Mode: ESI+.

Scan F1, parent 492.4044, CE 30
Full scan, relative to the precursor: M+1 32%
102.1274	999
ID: Tentative composition C30H54NO4+. RT 23.7 min.
Peaks:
- 102.1274: C6H16N+

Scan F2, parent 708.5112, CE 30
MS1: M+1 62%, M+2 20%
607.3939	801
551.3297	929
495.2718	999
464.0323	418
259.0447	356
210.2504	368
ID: Unknown. RT 24.3 min.

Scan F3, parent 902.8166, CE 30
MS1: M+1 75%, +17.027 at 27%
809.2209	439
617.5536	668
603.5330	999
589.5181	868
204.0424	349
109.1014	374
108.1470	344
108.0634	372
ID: Level 3: TG 54:3 | C57H104O6 | [M+NH4]+. RT 23.7 min.
Peaks:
- 109.1014: C8H13+
- 589.5181: C38H69O4+
- 603.5330: C39H71O4+

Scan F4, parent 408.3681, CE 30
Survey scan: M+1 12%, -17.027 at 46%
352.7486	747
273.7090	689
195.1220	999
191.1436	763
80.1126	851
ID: No annotation. RT 24.0 min.

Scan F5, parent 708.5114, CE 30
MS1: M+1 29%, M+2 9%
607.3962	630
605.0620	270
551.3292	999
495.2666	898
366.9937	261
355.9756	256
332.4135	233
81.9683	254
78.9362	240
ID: No confident match or formula. RT 24.2 min.

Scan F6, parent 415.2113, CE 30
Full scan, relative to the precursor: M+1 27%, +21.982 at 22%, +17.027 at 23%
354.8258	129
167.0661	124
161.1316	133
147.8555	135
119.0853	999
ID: Composition C24H31O6+; not identified further. RT 24.6 min.
Peaks:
- 119.0853: C9H11+
- 161.1316: C12H17+
Candidates, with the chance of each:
- Schizandrin, COc1cc2c(c(OC)c1OC)-c1c(cc(OC)c(OC)c1OC)CC(C)(O)C(C)C2 as [M+H-H2O]+ (30%)
- Dimethyldibenzylidene sorbitol, Cc1ccc(C2OC3COC(c4ccc(C)c(C)c4)OC3C(C(O)CO)O2)cc1C as [M+H]+ (3%)
- other (67%)

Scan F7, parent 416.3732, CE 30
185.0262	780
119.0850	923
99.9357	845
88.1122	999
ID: Composition C24H50NO4+; not identified further. RT 24.0 min.
Peaks:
- 88.1122: C5H14N+
- 119.0850: C9H11+
Candidates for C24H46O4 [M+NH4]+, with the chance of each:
- Dilauroyl peroxide, CCCCCCCCCCCC(=O)OOC(=O)CCCCCCCCCCC (30%)
- other (70%)

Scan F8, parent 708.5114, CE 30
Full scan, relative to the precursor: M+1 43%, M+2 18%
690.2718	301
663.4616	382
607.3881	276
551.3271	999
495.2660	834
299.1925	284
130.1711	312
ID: Unassigned. RT 24.0 min.

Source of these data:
Source: Caenorhabditis elegans
Instrument: Thermo Orbitrap ID-X Tribrid
Study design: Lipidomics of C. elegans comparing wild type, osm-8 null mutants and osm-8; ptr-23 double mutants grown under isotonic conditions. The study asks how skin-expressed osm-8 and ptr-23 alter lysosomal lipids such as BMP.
Material: whole worms (day 1 adults)
Genotype: wild type
Method: positive mode lipidomics, C18
Time: day 1 adult
Medium: NGM plates with OP50, 51 mM NaCl
Study: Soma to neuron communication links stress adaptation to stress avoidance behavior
